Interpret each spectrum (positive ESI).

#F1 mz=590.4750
348.251 100 C19H35NNaO3+
349.254 18
362.266 4
348.215 3
Ion C34H65NNaO5+, likely [M+Na]+ of C34H65NO5; structure open. Class: Carboxylic acids and derivatives. RT = 24.8 min.
Chance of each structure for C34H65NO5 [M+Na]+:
- CC(C)CCCCCCCCCCCC(=O)OC(CCCCCCCCCCCC(C)C)CC(=O)NCC(=O)O (30%)
- NAGly 15:0/17:0, CCCCCCCCCCCCCCC(=O)OC(CCCCCCCC)CCCCCCCC(=O)NCC(=O)O (19%)
- CCCCCCCCCCCCCCC(CC(=O)NCC(=O)O)OC(=O)CCCCCCCCCCCC(C)C (6%)
- something else (45%)

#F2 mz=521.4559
95.085 100 C7H11+
81.070 67 C6H9+
109.101 49 C8H13+
121.101 44 C9H13+
83.085 41 C6H11+
69.070 39 C5H9+
97.101 39 C7H13+
71.085 39 C5H11+
135.117 33 C10H15+
85.101 31 C6H13+
67.054 28 C5H7+
57.070 22 C4H9+
93.069 21 C7H9+
123.117 20 C9H15+
107.085 18 C8H11+
111.117 15 C8H15+
137.132 14 C10H17+
79.054 14 C6H7+
The ion is C33H61O4+. Class: Glycerolipids. RT = 24.9 min

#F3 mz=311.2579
311.259 100 C19H35O3+ precursor
83.085 69 C6H11+
121.101 58 C9H13+ loss of C10H22O3
95.085 57 C7H11+
69.070 57 C5H9+
81.070 51 C6H9+
135.117 48 C10H15+ loss of C9H20O3
97.101 47 C7H13+
109.101 28 C8H13+
93.070 24 C7H9+
107.085 24 C8H11+
67.054 22 C5H7+
149.132 19 C11H17+ loss of C8H18O3
123.117 14 C9H15+ loss of C10H20O3
111.117 13 C8H15+
97.065 12 C6H9O+
137.132 12 C10H17+ loss of C9H18O3
71.085 11 C5H11+
The ion is C19H35O3+. Class: Glycerolipids. RT = 24.9 min

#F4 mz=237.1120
177.091 100 C11H13O2+ loss of C2H4O2
159.117 76 C12H15+ loss of CH2O4
149.096 75 C10H13O+ loss of C3H4O3
163.075 72 C10H11O2+ loss of C3H6O2
135.080 71 C9H11O+ loss of C4H6O3
177.128 71
219.138 66
191.106 65 C12H15O2+ loss of CH2O2
193.050 64 C10H9O4+ loss of C3H8
121.102 55 C9H13+ loss of C4H4O4
163.112 52 C11H15O+ loss of C2H2O3
191.143 52
219.102 46 C13H15O3+ loss of H2O
95.086 43 C7H11+ loss of C6H6O4
209.117 42 C12H17O3+ loss of CO
159.080 42 C11H11O+ loss of C2H6O3
209.133 41
222.103 38
The ion is C13H17O4+. RT = 25.2 min.
Chance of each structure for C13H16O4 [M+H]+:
- Ibuprofen carboxy acid, CC(Cc1ccc(C(C)C(=O)O)cc1)C(=O)O (16%)
- CC1=CC(=O)C(C(C)(C)CC(=O)O)=C(C)C1=O (9%)
- CC12CCC(=O)C(CCC(=O)O)=C1CCC2=O (7%)
- CC1(C)CC(=O)C2=C(C1)OC1OC(=O)CC21C (7%)
- CC1(C)CC(=O)C2=C(C1)OC1(C)OC(=O)CC21 (4%)
- something else (57%)

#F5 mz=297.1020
122.071 100 C6H8N3+ loss of C6H9NO3S
297.102 36 C12H17N4O3S+ precursor
269.106 8 C11H17N4O2S+ loss of CO
205.145 3
223.114 3
150.066 3
233.086 2
196.115 2
181.076 2
200.934 2
81.070 2
201.074 2
The ion is C12H17N4O3S+. Class: Diazines. RT = 25.7 min

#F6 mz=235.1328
235.133 100 C14H19O3+ precursor
149.023 63 C8H5O3+ loss of C6H14
175.075 33 C11H11O2+ loss of C3H8O
175.112 32 C12H15O+ loss of C2H4O2
193.123 29 C12H17O2+ loss of C2H2O
189.127 29 C13H17O+ loss of CH2O2
217.122 26 C14H17O2+ loss of H2O
179.107 26 C11H15O2+ loss of C3H4O
161.097 25 C11H13O+ loss of C3H6O2
189.091 23 C12H13O2+ loss of C2H6O
147.117 20 C11H15+ loss of C3H4O3
119.085 19 C9H11+ loss of C5H8O3
133.101 18 C10H13+ loss of C4H6O3
147.081 17 C10H11O+ loss of C4H8O2
217.086 17
193.085 15 C11H13O3+ loss of C3H6
157.101 14 C12H13+ loss of C2H6O3
217.158 14
The ion is C14H19O3+. RT = 26.5 min

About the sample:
Source given for the study: environmental samples
Acquired on: Q Exactive
Preparation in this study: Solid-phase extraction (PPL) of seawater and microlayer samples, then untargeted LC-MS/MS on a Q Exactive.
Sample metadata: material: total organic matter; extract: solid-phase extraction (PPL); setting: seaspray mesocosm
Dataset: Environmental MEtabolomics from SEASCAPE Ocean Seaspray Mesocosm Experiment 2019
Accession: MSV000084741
